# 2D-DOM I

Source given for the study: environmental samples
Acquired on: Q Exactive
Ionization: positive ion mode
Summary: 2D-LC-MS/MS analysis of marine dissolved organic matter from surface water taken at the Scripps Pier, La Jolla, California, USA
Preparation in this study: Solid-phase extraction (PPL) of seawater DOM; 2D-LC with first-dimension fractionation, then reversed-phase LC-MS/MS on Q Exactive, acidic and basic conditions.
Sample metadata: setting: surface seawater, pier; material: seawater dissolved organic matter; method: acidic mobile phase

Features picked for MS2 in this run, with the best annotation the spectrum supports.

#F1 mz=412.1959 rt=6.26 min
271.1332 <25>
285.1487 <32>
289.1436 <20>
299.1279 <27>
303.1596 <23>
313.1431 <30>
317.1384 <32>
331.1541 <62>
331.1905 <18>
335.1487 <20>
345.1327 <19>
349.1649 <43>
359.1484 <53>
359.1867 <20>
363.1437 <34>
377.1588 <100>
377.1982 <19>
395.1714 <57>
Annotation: Likely formula C20H26O8 ([M+NH4]+, ion C20H30NO8+).
Peak assignments: 271.1332: C17H19O3+ loss of C3H11NO5; 285.1487: C18H21O3+ loss of C2H9NO5; 289.1436: C17H21O4+ loss of C3H9NO4; 299.1279: C18H19O4+ loss of C2H11NO4; 303.1596: C18H23O4+ loss of C2H7NO4; 313.1431: C19H21O4+ loss of CH9NO4; 317.1384: C18H21O5+ loss of C2H9NO3; 331.1541: C19H23O5+ loss of CH7NO3; 335.1487: C18H23O6+ loss of C2H7NO2; 345.1327: C19H21O6+ loss of CH9NO2; 349.1649: C19H25O6+ loss of CH5NO2; 359.1484: C20H23O6+ loss of 2 H2O + NH3; 363.1437: C19H23O7+ loss of CH7NO; 377.1588: C20H25O7+ loss of H2O + NH3; 395.1714: C20H27O8+ loss of NH3

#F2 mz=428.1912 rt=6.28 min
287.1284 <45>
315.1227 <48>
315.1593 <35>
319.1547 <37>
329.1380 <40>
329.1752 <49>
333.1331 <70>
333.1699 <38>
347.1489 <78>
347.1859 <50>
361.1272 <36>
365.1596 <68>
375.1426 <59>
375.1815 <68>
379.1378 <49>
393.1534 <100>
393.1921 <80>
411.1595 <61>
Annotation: Likely formula C20H26O9 ([M+NH4]+, ion C20H30NO9+).
Peak assignments: 287.1284: C17H19O4+ loss of C3H11NO5; 315.1227: C18H19O5+ loss of C2H11NO4; 315.1593: C19H23O4+ loss of CH7NO5; 319.1547: C18H23O5+ loss of C2H7NO4; 329.1380: C19H21O5+ loss of CH9NO4; 333.1331: C18H21O6+ loss of C2H9NO3; 333.1699: C19H25O5+ loss of CH5NO4; 347.1489: C19H23O6+ loss of CH7NO3; 361.1272: C19H21O7+ loss of CH9NO2; 365.1596: C19H25O7+ loss of CH5NO2; 379.1378: C19H23O8+ loss of CH7NO; 393.1534: C20H25O8+ loss of H2O + NH3

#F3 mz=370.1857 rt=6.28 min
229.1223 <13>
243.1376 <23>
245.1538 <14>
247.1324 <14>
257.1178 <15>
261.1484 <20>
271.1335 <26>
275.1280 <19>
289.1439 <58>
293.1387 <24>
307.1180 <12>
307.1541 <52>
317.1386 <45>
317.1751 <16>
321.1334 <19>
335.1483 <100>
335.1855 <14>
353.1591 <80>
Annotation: Likely formula C18H24O7 ([M+NH4]+, ion C18H28NO7+).
Peak assignments: 229.1223: C15H17O2+ loss of C3H11NO5; 243.1376: C16H19O2+ loss of C2H9NO5; 245.1538: C16H21O2+ loss of C2H7NO5; 247.1324: C15H19O3+ loss of C3H9NO4; 257.1178: C16H17O3+ loss of C2H11NO4; 261.1484: C16H21O3+ loss of C2H7NO4; 271.1335: C17H19O3+ loss of CH9NO4; 275.1280: C16H19O4+ loss of C2H9NO3; 289.1439: C17H21O4+ loss of CH7NO3; 293.1387: C16H21O5+ loss of C2H7NO2; 307.1180: C16H19O6+ loss of C2H9NO; 307.1541: C17H23O5+ loss of CH5NO2; 317.1386: C18H21O5+ loss of 2 H2O + NH3; 321.1334: C17H21O6+ loss of CH7NO; 335.1483: C18H23O6+ loss of H2O + NH3; 353.1591: C18H25O7+ loss of NH3

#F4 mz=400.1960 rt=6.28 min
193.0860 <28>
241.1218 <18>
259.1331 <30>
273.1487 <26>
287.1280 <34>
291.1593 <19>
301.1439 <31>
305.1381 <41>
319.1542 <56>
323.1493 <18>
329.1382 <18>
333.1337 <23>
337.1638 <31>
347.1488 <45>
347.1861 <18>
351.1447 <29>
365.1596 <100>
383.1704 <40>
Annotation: Likely formula C19H26O8 ([M+NH4]+, ion C19H30NO8+).
Peak assignments: 193.0860: C11H13O3+; 241.1218: C16H17O2+ loss of C3H13NO6; 259.1331: C16H19O3+ loss of C3H11NO5; 273.1487: C17H21O3+ loss of C2H9NO5; 287.1280: C17H19O4+ loss of C2H11NO4; 291.1593: C17H23O4+ loss of C2H7NO4; 301.1439: C18H21O4+ loss of CH9NO4; 305.1381: C17H21O5+ loss of C2H9NO3; 319.1542: C18H23O5+ loss of CH7NO3; 323.1493: C17H23O6+ loss of C2H7NO2; 329.1382: C19H21O5+ loss of H9NO3; 333.1337: C18H21O6+ loss of CH9NO2; 337.1638: C18H25O6+ loss of CH5NO2; 347.1488: C19H23O6+ loss of 2 H2O + NH3; 351.1447: C18H23O7+ loss of CH7NO; 365.1596: C19H25O7+ loss of H2O + NH3; 383.1704: C19H27O8+ loss of NH3

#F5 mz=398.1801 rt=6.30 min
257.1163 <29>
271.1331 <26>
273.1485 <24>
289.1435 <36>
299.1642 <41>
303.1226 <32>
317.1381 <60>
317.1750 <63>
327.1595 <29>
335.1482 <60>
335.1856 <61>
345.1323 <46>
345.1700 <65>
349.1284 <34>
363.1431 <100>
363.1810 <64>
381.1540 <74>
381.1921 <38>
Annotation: Likely formula C19H24O8 ([M+NH4]+, ion C19H28NO8+).
Peak assignments: 271.1331: C17H19O3+ loss of C2H9NO5; 273.1485: C17H21O3+ loss of C2H7NO5; 289.1435: C17H21O4+ loss of C2H7NO4; 303.1226: C17H19O5+ loss of C2H9NO3; 317.1381: C18H21O5+ loss of CH7NO3; 335.1482: C18H23O6+ loss of CH5NO2; 345.1323: C19H21O6+ loss of 2 H2O + NH3; 349.1284: C18H21O7+ loss of CH7NO; 363.1431: C19H23O7+ loss of H2O + NH3; 381.1540: C19H25O8+ loss of NH3

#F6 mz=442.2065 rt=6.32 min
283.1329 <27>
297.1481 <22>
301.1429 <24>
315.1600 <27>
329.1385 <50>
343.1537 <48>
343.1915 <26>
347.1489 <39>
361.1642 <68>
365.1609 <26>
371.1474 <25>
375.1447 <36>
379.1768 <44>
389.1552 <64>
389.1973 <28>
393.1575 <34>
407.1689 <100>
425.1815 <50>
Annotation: Likely formula C21H28O9 ([M+NH4]+, ion C21H32NO9+).
Peak assignments: 283.1329: C18H19O3+ loss of C3H13NO6; 297.1481: C19H21O3+ loss of C2H11NO6; 301.1429: C18H21O4+ loss of C3H11NO5; 315.1600: C19H23O4+ loss of C2H9NO5; 329.1385: C19H21O5+ loss of C2H11NO4; 343.1537: C20H23O5+ loss of CH9NO4; 347.1489: C19H23O6+ loss of C2H9NO3; 361.1642: C20H25O6+ loss of CH7NO3; 365.1609: C19H25O7+ loss of C2H7NO2; 375.1447: C20H23O7+ loss of CH9NO2; 379.1768: C20H27O7+ loss of CH5NO2; 407.1689: C21H27O8+ loss of H2O + NH3; 425.1815: C21H29O9+ loss of NH3

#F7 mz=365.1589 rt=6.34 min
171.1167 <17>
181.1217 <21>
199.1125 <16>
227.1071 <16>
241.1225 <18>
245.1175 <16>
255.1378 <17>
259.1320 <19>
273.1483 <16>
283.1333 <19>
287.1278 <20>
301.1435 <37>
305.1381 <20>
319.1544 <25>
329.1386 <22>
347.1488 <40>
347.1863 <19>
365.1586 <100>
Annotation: Ion formula C19H25O7+; adduct and structure open.
Peak assignments: 171.1167: C13H15+ loss of C6H10O7; 181.1217: C11H17O2+ loss of C8H8O5; 199.1125: C14H15O+ loss of C5H10O6; 227.1071: C15H15O2+ loss of C4H10O5; 241.1225: C16H17O2+ loss of C3H8O5; 245.1175: C15H17O3+ loss of C4H8O4; 255.1378: C17H19O2+ loss of C2H6O5; 273.1483: C17H21O3+ loss of C2H4O4; 283.1333: C18H19O3+ loss of CH6O4; 287.1278: C17H19O4+ loss of C2H6O3; 301.1435: C18H21O4+ loss of CH2O2 + H2O; 305.1381: C17H21O5+ loss of C2H4O2; 319.1544: C18H23O5+ loss of CH2O2; 329.1386: C19H21O5+ loss of 2 H2O; 347.1488: C19H23O6+ loss of H2O; 365.1586: C19H25O7+ (precursor)

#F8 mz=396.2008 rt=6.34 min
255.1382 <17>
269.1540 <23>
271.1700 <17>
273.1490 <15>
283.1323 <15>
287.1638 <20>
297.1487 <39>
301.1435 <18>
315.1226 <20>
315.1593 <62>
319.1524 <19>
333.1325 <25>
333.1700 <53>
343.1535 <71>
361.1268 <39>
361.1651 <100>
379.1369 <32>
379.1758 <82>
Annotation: Ion formula C20H30NO7+; adduct and structure open.
Peak assignments: 255.1382: C17H19O2+ loss of C3H11NO5; 269.1540: C18H21O2+ loss of C2H9NO5; 271.1700: C18H23O2+ loss of C2H7NO5; 273.1490: C17H21O3+ loss of C3H9NO4; 283.1323: C18H19O3+ loss of C2H11NO4; 287.1638: C18H23O3+ loss of C2H7NO4; 297.1487: C19H21O3+ loss of CH9NO4; 301.1435: C18H21O4+ loss of C2H9NO3; 315.1226: C18H19O5+ loss of C2H11NO2; 315.1593: C19H23O4+ loss of CH7NO3; 333.1325: C18H21O6+ loss of C2H9NO; 333.1700: C19H25O5+ loss of CH5NO2; 343.1535: C20H23O5+ loss of 2 H2O + NH3; 361.1651: C20H25O6+ loss of H2O + NH3; 379.1758: C20H27O7+ loss of NH3

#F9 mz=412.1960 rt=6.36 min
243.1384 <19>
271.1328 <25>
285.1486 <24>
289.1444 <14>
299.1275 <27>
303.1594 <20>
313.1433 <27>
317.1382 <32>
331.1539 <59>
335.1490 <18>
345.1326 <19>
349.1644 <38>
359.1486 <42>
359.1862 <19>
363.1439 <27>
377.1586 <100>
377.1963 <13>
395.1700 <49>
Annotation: Likely formula C20H26O8 ([M+NH4]+, ion C20H30NO8+).
Peak assignments: 243.1384: C16H19O2+ loss of C4H11NO6; 271.1328: C17H19O3+ loss of C3H11NO5; 285.1486: C18H21O3+ loss of C2H9NO5; 289.1444: C17H21O4+ loss of C3H9NO4; 299.1275: C18H19O4+ loss of C2H11NO4; 303.1594: C18H23O4+ loss of C2H7NO4; 313.1433: C19H21O4+ loss of CH9NO4; 317.1382: C18H21O5+ loss of C2H9NO3; 331.1539: C19H23O5+ loss of CH7NO3; 335.1490: C18H23O6+ loss of C2H7NO2; 345.1326: C19H21O6+ loss of CH9NO2; 349.1644: C19H25O6+ loss of CH5NO2; 359.1486: C20H23O6+ loss of 2 H2O + NH3; 363.1439: C19H23O7+ loss of CH7NO; 377.1586: C20H25O7+ loss of H2O + NH3; 395.1700: C20H27O8+ loss of NH3

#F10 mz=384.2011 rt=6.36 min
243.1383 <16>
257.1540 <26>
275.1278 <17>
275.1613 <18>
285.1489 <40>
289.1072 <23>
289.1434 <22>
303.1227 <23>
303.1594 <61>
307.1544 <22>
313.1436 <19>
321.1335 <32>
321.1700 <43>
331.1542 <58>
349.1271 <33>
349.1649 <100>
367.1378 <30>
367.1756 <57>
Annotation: Likely formula C19H26O7 ([M+NH4]+, ion C19H30NO7+).
Peak assignments: 243.1383: C16H19O2+ loss of C3H11NO5; 257.1540: C17H21O2+ loss of C2H9NO5; 275.1278: C16H19O4+ loss of C3H11NO3; 285.1489: C18H21O3+ loss of CH9NO4; 289.1072: C16H17O5+ loss of C3H13NO2; 289.1434: C17H21O4+ loss of C2H9NO3; 303.1227: C17H19O5+ loss of C2H11NO2; 303.1594: C18H23O4+ loss of CH7NO3; 307.1544: C17H23O5+ loss of C2H7NO2; 313.1436: C19H21O4+ loss of H9NO3; 321.1335: C17H21O6+ loss of C2H9NO; 321.1700: C18H25O5+ loss of CH5NO2; 331.1542: C19H23O5+ loss of 2 H2O + NH3; 349.1649: C19H25O6+ loss of H2O + NH3; 367.1756: C19H27O7+ loss of NH3

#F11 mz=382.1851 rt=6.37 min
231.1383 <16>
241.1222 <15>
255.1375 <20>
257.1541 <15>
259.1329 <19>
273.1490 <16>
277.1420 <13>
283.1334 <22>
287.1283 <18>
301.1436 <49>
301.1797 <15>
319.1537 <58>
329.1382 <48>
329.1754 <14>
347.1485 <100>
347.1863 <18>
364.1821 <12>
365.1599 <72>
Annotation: Likely formula C19H24O7 ([M+NH4]+, ion C19H28NO7+).
Peak assignments: 231.1383: C15H19O2+ loss of C4H9NO5; 241.1222: C16H17O2+ loss of C3H11NO5; 255.1375: C17H19O2+ loss of C2H9NO5; 257.1541: C17H21O2+ loss of C2H7NO5; 259.1329: C16H19O3+ loss of C3H9NO4; 273.1490: C17H21O3+ loss of C2H7NO4; 283.1334: C18H19O3+ loss of CH9NO4; 287.1283: C17H19O4+ loss of C2H9NO3; 301.1436: C18H21O4+ loss of CH7NO3; 319.1537: C18H23O5+ loss of CH5NO2; 329.1382: C19H21O5+ loss of 2 H2O + NH3; 347.1485: C19H23O6+ loss of H2O + NH3; 365.1599: C19H25O7+ loss of NH3

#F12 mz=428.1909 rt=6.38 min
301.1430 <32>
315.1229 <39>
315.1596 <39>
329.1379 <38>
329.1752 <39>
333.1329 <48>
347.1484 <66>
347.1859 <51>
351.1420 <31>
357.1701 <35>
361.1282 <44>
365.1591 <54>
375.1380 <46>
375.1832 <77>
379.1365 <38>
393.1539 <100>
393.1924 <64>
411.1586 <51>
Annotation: Likely formula C20H26O9 ([M+NH4]+, ion C20H30NO9+).
Peak assignments: 301.1430: C18H21O4+ loss of C2H9NO5; 315.1229: C18H19O5+ loss of C2H11NO4; 315.1596: C19H23O4+ loss of CH7NO5; 329.1379: C19H21O5+ loss of CH9NO4; 333.1329: C18H21O6+ loss of C2H9NO3; 347.1484: C19H23O6+ loss of CH7NO3; 361.1282: C19H21O7+ loss of CH9NO2; 365.1591: C19H25O7+ loss of CH5NO2; 393.1539: C20H25O8+ loss of H2O + NH3

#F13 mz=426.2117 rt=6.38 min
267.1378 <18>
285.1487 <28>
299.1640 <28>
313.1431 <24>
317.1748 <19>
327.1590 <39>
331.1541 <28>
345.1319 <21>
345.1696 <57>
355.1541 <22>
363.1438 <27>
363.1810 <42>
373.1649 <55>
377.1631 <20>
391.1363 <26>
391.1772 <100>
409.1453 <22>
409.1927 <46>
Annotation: Likely formula C21H28O8 ([M+NH4]+, ion C21H32NO8+).
Peak assignments: 267.1378: C18H19O2+ loss of C3H13NO6; 285.1487: C18H21O3+ loss of C3H11NO5; 299.1640: C19H23O3+ loss of C2H9NO5; 313.1431: C19H21O4+ loss of C2H11NO4; 317.1748: C19H25O4+ loss of C2H7NO4; 327.1590: C20H23O4+ loss of CH9NO4; 331.1541: C19H23O5+ loss of C2H9NO3; 345.1696: C20H25O5+ loss of CH7NO3; 355.1541: C21H23O5+ loss of H9NO3; 363.1438: C19H23O7+ loss of C2H9NO; 363.1810: C20H27O6+ loss of CH5NO2; 373.1649: C21H25O6+ loss of 2 H2O + NH3; 391.1772: C21H27O7+ loss of H2O + NH3

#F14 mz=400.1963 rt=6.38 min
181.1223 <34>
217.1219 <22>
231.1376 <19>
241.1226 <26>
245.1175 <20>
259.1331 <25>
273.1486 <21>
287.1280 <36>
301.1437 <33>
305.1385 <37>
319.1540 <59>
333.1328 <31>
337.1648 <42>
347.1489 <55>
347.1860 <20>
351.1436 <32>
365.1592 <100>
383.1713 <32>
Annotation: Likely formula C19H26O8 ([M+NH4]+, ion C19H30NO8+).
Peak assignments: 181.1223: C11H17O2+; 217.1219: C14H17O2+ loss of C5H13NO6; 231.1376: C15H19O2+ loss of C4H11NO6; 241.1226: C16H17O2+ loss of C3H13NO6; 259.1331: C16H19O3+ loss of C3H11NO5; 273.1486: C17H21O3+ loss of C2H9NO5; 287.1280: C17H19O4+ loss of C2H11NO4; 301.1437: C18H21O4+ loss of CH9NO4; 305.1385: C17H21O5+ loss of C2H9NO3; 319.1540: C18H23O5+ loss of CH7NO3; 333.1328: C18H21O6+ loss of CH9NO2; 337.1648: C18H25O6+ loss of CH5NO2; 347.1489: C19H23O6+ loss of 2 H2O + NH3; 351.1436: C18H23O7+ loss of CH7NO; 365.1592: C19H25O7+ loss of H2O + NH3; 383.1713: C19H27O8+ loss of NH3

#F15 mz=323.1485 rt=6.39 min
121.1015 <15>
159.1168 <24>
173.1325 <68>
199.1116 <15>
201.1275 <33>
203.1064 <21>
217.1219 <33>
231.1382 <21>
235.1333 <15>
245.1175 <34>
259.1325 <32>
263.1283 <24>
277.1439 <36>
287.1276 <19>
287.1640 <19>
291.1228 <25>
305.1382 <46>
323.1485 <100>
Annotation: Likely formula C17H22O6 ([M+H]+, ion C17H23O6+).
Peak assignments: 121.1015: C9H13+; 159.1168: C12H15+ loss of C5H8O6; 173.1325: C13H17+ loss of C4H6O6; 199.1116: C14H15O+ loss of C3H8O5; 201.1275: C14H17O+ loss of C3H6O5; 203.1064: C13H15O2+ loss of C4H8O4; 217.1219: C14H17O2+ loss of C3H6O4; 231.1382: C15H19O2+ loss of C2H4O4; 235.1333: C14H19O3+ loss of C3H4O3; 245.1175: C15H17O3+ loss of C2H6O3; 259.1325: C16H19O3+ loss of CH2O2 + H2O; 263.1283: C15H19O4+ loss of C2H4O2; 277.1439: C16H21O4+ loss of CH2O2; 287.1276: C17H19O4+ loss of 2 H2O; 291.1228: C16H19O5+ loss of CH4O; 305.1382: C17H21O5+ loss of H2O; 323.1485: C17H23O6+ (precursor)

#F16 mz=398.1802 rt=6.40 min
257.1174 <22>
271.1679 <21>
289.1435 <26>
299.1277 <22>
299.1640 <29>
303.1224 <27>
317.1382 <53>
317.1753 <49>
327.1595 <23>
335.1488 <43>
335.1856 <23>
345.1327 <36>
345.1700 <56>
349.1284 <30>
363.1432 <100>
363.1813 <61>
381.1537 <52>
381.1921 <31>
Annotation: Likely formula C19H24O8 ([M+NH4]+, ion C19H28NO8+).
Peak assignments: 257.1174: C16H17O3+ loss of C3H11NO5; 289.1435: C17H21O4+ loss of C2H7NO4; 299.1277: C18H19O4+ loss of CH9NO4; 303.1224: C17H19O5+ loss of C2H9NO3; 317.1382: C18H21O5+ loss of CH7NO3; 335.1488: C18H23O6+ loss of CH5NO2; 345.1327: C19H21O6+ loss of 2 H2O + NH3; 349.1284: C18H21O7+ loss of CH7NO; 363.1432: C19H23O7+ loss of H2O + NH3; 381.1537: C19H25O8+ loss of NH3

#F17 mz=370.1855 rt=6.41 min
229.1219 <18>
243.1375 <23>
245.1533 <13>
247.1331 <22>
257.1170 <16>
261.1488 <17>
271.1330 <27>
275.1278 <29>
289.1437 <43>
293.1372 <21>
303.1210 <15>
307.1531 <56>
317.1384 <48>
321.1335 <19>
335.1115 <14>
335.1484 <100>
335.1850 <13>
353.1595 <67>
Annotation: Likely formula C18H24O7 ([M+NH4]+, ion C18H28NO7+).
Peak assignments: 229.1219: C15H17O2+ loss of C3H11NO5; 243.1375: C16H19O2+ loss of C2H9NO5; 245.1533: C16H21O2+ loss of C2H7NO5; 247.1331: C15H19O3+ loss of C3H9NO4; 257.1170: C16H17O3+ loss of C2H11NO4; 261.1488: C16H21O3+ loss of C2H7NO4; 271.1330: C17H19O3+ loss of CH9NO4; 275.1278: C16H19O4+ loss of C2H9NO3; 289.1437: C17H21O4+ loss of CH7NO3; 307.1531: C17H23O5+ loss of CH5NO2; 317.1384: C18H21O5+ loss of 2 H2O + NH3; 321.1335: C17H21O6+ loss of CH7NO; 335.1484: C18H23O6+ loss of H2O + NH3; 353.1595: C18H25O7+ loss of NH3

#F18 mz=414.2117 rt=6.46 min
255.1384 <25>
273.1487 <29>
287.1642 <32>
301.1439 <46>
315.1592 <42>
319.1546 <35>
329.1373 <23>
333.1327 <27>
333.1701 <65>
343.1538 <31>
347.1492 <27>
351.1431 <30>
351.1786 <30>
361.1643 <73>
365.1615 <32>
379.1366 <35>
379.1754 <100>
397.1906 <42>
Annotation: Likely formula C20H28O8 ([M+NH4]+, ion C20H32NO8+).
Peak assignments: 255.1384: C17H19O2+ loss of C3H13NO6; 273.1487: C17H21O3+ loss of C3H11NO5; 287.1642: C18H23O3+ loss of C2H9NO5; 301.1439: C18H21O4+ loss of C2H11NO4; 315.1592: C19H23O4+ loss of CH9NO4; 319.1546: C18H23O5+ loss of C2H9NO3; 329.1373: C19H21O5+ loss of CH11NO3; 333.1327: C18H21O6+ loss of C2H11NO2; 333.1701: C19H25O5+ loss of CH7NO3; 343.1538: C20H23O5+ loss of H9NO3; 347.1492: C19H23O6+ loss of CH9NO2; 351.1431: C18H23O7+ loss of C2H9NO; 361.1643: C20H25O6+ loss of 2 H2O + NH3; 379.1754: C20H27O7+ loss of H2O + NH3

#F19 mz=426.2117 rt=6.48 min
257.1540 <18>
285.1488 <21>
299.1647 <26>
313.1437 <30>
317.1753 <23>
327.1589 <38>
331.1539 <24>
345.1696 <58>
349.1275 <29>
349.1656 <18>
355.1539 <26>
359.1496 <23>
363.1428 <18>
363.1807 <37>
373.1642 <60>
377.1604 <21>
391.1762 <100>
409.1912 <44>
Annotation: Likely formula C21H28O8 ([M+NH4]+, ion C21H32NO8+).
Peak assignments: 257.1540: C17H21O2+ loss of C4H11NO6; 285.1488: C18H21O3+ loss of C3H11NO5; 299.1647: C19H23O3+ loss of C2H9NO5; 313.1437: C19H21O4+ loss of C2H11NO4; 317.1753: C19H25O4+ loss of C2H7NO4; 327.1589: C20H23O4+ loss of CH9NO4; 331.1539: C19H23O5+ loss of C2H9NO3; 345.1696: C20H25O5+ loss of CH7NO3; 349.1275: C18H21O7+ loss of C3H11NO; 349.1656: C19H25O6+ loss of C2H7NO2; 355.1539: C21H23O5+ loss of H9NO3; 359.1496: C20H23O6+ loss of CH9NO2; 363.1428: C19H23O7+ loss of C2H9NO; 363.1807: C20H27O6+ loss of CH5NO2; 373.1642: C21H25O6+ loss of 2 H2O + NH3; 377.1604: C20H25O7+ loss of CH7NO; 391.1762: C21H27O7+ loss of H2O + NH3

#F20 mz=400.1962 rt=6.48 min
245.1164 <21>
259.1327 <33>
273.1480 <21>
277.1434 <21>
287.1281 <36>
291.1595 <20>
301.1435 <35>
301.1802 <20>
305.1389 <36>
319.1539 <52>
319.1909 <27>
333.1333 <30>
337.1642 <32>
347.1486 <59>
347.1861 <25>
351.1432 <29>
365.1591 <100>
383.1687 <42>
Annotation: Likely formula C19H26O8 ([M+NH4]+, ion C19H30NO8+).
Peak assignments: 259.1327: C16H19O3+ loss of C3H11NO5; 273.1480: C17H21O3+ loss of C2H9NO5; 277.1434: C16H21O4+ loss of C3H9NO4; 287.1281: C17H19O4+ loss of C2H11NO4; 291.1595: C17H23O4+ loss of C2H7NO4; 301.1435: C18H21O4+ loss of CH9NO4; 305.1389: C17H21O5+ loss of C2H9NO3; 319.1539: C18H23O5+ loss of CH7NO3; 333.1333: C18H21O6+ loss of CH9NO2; 337.1642: C18H25O6+ loss of CH5NO2; 347.1486: C19H23O6+ loss of 2 H2O + NH3; 351.1432: C18H23O7+ loss of CH7NO; 365.1591: C19H25O7+ loss of H2O + NH3

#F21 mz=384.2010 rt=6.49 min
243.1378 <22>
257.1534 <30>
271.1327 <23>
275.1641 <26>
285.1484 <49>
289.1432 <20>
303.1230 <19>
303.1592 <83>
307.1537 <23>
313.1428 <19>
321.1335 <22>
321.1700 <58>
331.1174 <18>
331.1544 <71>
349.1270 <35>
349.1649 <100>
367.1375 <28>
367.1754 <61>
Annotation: Likely formula C19H26O7 ([M+NH4]+, ion C19H30NO7+).
Peak assignments: 243.1378: C16H19O2+ loss of C3H11NO5; 257.1534: C17H21O2+ loss of C2H9NO5; 271.1327: C17H19O3+ loss of C2H11NO4; 275.1641: C17H23O3+ loss of C2H7NO4; 285.1484: C18H21O3+ loss of CH9NO4; 289.1432: C17H21O4+ loss of C2H9NO3; 303.1230: C17H19O5+ loss of C2H11NO2; 303.1592: C18H23O4+ loss of CH7NO3; 307.1537: C17H23O5+ loss of C2H7NO2; 313.1428: C19H21O4+ loss of H9NO3; 321.1335: C17H21O6+ loss of C2H9NO; 321.1700: C18H25O5+ loss of CH5NO2; 331.1544: C19H23O5+ loss of 2 H2O + NH3; 349.1649: C19H25O6+ loss of H2O + NH3; 367.1754: C19H27O7+ loss of NH3

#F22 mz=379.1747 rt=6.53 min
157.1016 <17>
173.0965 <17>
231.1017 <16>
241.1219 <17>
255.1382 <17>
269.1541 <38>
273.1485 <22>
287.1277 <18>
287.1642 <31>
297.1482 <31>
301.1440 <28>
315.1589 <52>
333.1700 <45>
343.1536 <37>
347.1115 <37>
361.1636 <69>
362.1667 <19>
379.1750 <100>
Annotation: Ion formula C20H27O7+; adduct and structure open.
Peak assignments: 157.1016: C12H13+; 173.0965: C12H13O+; 231.1017: C14H15O3+ loss of C6H12O4; 241.1219: C16H17O2+ loss of C4H10O5; 255.1382: C17H19O2+ loss of C3H8O5; 269.1541: C18H21O2+ loss of C2H6O5; 273.1485: C17H21O3+ loss of C3H6O4; 287.1277: C17H19O4+ loss of C3H8O3; 287.1642: C18H23O3+ loss of C2H4O4; 297.1482: C19H21O3+ loss of CH6O4; 301.1440: C18H21O4+ loss of C2H6O3; 315.1589: C19H23O4+ loss of CH2O2 + H2O; 333.1700: C19H25O5+ loss of CH2O2; 343.1536: C20H23O5+ loss of 2 H2O; 361.1636: C20H25O6+ loss of H2O; 379.1750: C20H27O7+ (precursor)

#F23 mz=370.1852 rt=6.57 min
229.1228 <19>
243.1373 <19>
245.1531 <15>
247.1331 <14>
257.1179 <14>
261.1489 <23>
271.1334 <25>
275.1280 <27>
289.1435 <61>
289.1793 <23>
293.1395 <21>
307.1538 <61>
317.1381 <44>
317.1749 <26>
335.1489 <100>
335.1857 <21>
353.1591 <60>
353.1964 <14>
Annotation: Likely formula C18H24O7 ([M+NH4]+, ion C18H28NO7+).
Peak assignments: 229.1228: C15H17O2+ loss of C3H11NO5; 243.1373: C16H19O2+ loss of C2H9NO5; 245.1531: C16H21O2+ loss of C2H7NO5; 247.1331: C15H19O3+ loss of C3H9NO4; 257.1179: C16H17O3+ loss of C2H11NO4; 261.1489: C16H21O3+ loss of C2H7NO4; 271.1334: C17H19O3+ loss of CH9NO4; 275.1280: C16H19O4+ loss of C2H9NO3; 289.1435: C17H21O4+ loss of CH7NO3; 293.1395: C16H21O5+ loss of C2H7NO2; 307.1538: C17H23O5+ loss of CH5NO2; 317.1381: C18H21O5+ loss of 2 H2O + NH3; 335.1489: C18H23O6+ loss of H2O + NH3; 353.1591: C18H25O7+ loss of NH3

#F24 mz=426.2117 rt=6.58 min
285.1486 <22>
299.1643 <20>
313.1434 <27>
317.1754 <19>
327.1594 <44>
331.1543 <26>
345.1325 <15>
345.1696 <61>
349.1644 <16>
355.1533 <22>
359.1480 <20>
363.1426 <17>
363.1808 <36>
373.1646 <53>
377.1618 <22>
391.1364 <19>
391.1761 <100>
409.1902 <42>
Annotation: Likely formula C21H28O8 ([M+NH4]+, ion C21H32NO8+).
Peak assignments: 285.1486: C18H21O3+ loss of C3H11NO5; 299.1643: C19H23O3+ loss of C2H9NO5; 313.1434: C19H21O4+ loss of C2H11NO4; 317.1754: C19H25O4+ loss of C2H7NO4; 327.1594: C20H23O4+ loss of CH9NO4; 331.1543: C19H23O5+ loss of C2H9NO3; 345.1325: C19H21O6+ loss of C2H11NO2; 345.1696: C20H25O5+ loss of CH7NO3; 349.1644: C19H25O6+ loss of C2H7NO2; 355.1533: C21H23O5+ loss of H9NO3; 359.1480: C20H23O6+ loss of CH9NO2; 363.1808: C20H27O6+ loss of CH5NO2; 373.1646: C21H25O6+ loss of 2 H2O + NH3; 391.1761: C21H27O7+ loss of H2O + NH3

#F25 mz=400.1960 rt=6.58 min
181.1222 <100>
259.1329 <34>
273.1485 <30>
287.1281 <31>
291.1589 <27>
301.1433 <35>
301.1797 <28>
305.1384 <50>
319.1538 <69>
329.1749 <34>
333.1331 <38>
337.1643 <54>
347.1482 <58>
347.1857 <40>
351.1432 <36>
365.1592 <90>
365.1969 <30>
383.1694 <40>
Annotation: Likely formula C19H26O8 ([M+NH4]+, ion C19H30NO8+).
Peak assignments: 181.1222: C11H17O2+; 259.1329: C16H19O3+ loss of C3H11NO5; 273.1485: C17H21O3+ loss of C2H9NO5; 287.1281: C17H19O4+ loss of C2H11NO4; 291.1589: C17H23O4+ loss of C2H7NO4; 301.1433: C18H21O4+ loss of CH9NO4; 305.1384: C17H21O5+ loss of C2H9NO3; 319.1538: C18H23O5+ loss of CH7NO3; 333.1331: C18H21O6+ loss of CH9NO2; 337.1643: C18H25O6+ loss of CH5NO2; 347.1482: C19H23O6+ loss of 2 H2O + NH3; 351.1432: C18H23O7+ loss of CH7NO; 365.1592: C19H25O7+ loss of H2O + NH3; 383.1694: C19H27O8+ loss of NH3

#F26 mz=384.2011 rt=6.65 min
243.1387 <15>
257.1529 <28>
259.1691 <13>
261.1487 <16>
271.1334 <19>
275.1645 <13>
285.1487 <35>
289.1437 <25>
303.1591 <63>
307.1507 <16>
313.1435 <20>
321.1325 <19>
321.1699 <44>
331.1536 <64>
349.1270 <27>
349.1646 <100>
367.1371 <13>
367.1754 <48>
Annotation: Likely formula C19H26O7 ([M+NH4]+, ion C19H30NO7+).
Peak assignments: 243.1387: C16H19O2+ loss of C3H11NO5; 257.1529: C17H21O2+ loss of C2H9NO5; 259.1691: C17H23O2+ loss of C2H7NO5; 261.1487: C16H21O3+ loss of C3H9NO4; 271.1334: C17H19O3+ loss of C2H11NO4; 275.1645: C17H23O3+ loss of C2H7NO4; 285.1487: C18H21O3+ loss of CH9NO4; 289.1437: C17H21O4+ loss of C2H9NO3; 303.1591: C18H23O4+ loss of CH7NO3; 313.1435: C19H21O4+ loss of H9NO3; 321.1325: C17H21O6+ loss of C2H9NO; 321.1699: C18H25O5+ loss of CH5NO2; 331.1536: C19H23O5+ loss of 2 H2O + NH3; 349.1646: C19H25O6+ loss of H2O + NH3; 367.1754: C19H27O7+ loss of NH3

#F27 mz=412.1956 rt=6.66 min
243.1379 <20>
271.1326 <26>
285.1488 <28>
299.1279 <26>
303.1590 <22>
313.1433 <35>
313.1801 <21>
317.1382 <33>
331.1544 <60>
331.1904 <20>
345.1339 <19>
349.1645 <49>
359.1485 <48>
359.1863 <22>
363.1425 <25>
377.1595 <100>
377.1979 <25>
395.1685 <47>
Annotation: Likely formula C20H26O8 ([M+NH4]+, ion C20H30NO8+).
Peak assignments: 243.1379: C16H19O2+ loss of C4H11NO6; 271.1326: C17H19O3+ loss of C3H11NO5; 285.1488: C18H21O3+ loss of C2H9NO5; 299.1279: C18H19O4+ loss of C2H11NO4; 303.1590: C18H23O4+ loss of C2H7NO4; 313.1433: C19H21O4+ loss of CH9NO4; 317.1382: C18H21O5+ loss of C2H9NO3; 331.1544: C19H23O5+ loss of CH7NO3; 345.1339: C19H21O6+ loss of CH9NO2; 349.1645: C19H25O6+ loss of CH5NO2; 359.1485: C20H23O6+ loss of 2 H2O + NH3; 377.1595: C20H25O7+ loss of H2O + NH3

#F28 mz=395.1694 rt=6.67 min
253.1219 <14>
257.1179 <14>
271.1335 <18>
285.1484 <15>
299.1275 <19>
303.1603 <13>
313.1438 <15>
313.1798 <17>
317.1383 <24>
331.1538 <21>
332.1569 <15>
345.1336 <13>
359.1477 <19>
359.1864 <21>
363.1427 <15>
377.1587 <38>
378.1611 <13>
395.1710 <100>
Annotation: Likely formula C20H26O8 ([M+H]+, ion C20H27O8+).
Structure candidates for C20H26O8 [M+H]+, most likely first: C=C1CC2OC(=O)C(C)C2C(CC(=O)O)(C(=O)OC)C1CCC(C)=CC(=O)O 19%; COC(=O)C(C)C1OC(=O)C=C2C1C(O)C1OC(=O)C3(C)CCC(O)C2(C)C13 4%; Penicichrysogene A, C=C1CC2OC(=O)C(C)C2C(CC(=O)O)(C(=O)O)C1CCC(C)=CC(=O)OC 3%; other 74%
Peak assignments: 253.1219: C17H17O2+ loss of C3H10O6; 257.1179: C16H17O3+ loss of C4H10O5; 271.1335: C17H19O3+ loss of C3H8O5; 285.1484: C18H21O3+ loss of C2H6O5; 299.1275: C18H19O4+ loss of C2H8O4; 303.1603: C18H23O4+ loss of C2H4O4; 313.1438: C19H21O4+ loss of CH6O4; 317.1383: C18H21O5+ loss of C2H6O3; 331.1538: C19H23O5+ loss of CH2O2 + H2O; 345.1336: C19H21O6+ loss of CH6O2; 363.1427: C19H23O7+ loss of CH4O; 377.1587: C20H25O7+ loss of H2O; 395.1710: C20H27O8+ (precursor)

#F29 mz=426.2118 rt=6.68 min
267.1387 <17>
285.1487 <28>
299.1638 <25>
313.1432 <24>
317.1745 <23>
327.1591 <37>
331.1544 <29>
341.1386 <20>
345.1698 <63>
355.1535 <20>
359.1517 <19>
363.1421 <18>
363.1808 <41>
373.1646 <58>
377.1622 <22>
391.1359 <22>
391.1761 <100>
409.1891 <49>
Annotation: Likely formula C21H28O8 ([M+NH4]+, ion C21H32NO8+).
Peak assignments: 267.1387: C18H19O2+ loss of C3H13NO6; 285.1487: C18H21O3+ loss of C3H11NO5; 299.1638: C19H23O3+ loss of C2H9NO5; 313.1432: C19H21O4+ loss of C2H11NO4; 317.1745: C19H25O4+ loss of C2H7NO4; 327.1591: C20H23O4+ loss of CH9NO4; 331.1544: C19H23O5+ loss of C2H9NO3; 341.1386: C20H21O5+ loss of CH11NO3; 345.1698: C20H25O5+ loss of CH7NO3; 355.1535: C21H23O5+ loss of H9NO3; 363.1808: C20H27O6+ loss of CH5NO2; 373.1646: C21H25O6+ loss of 2 H2O + NH3; 391.1761: C21H27O7+ loss of H2O + NH3
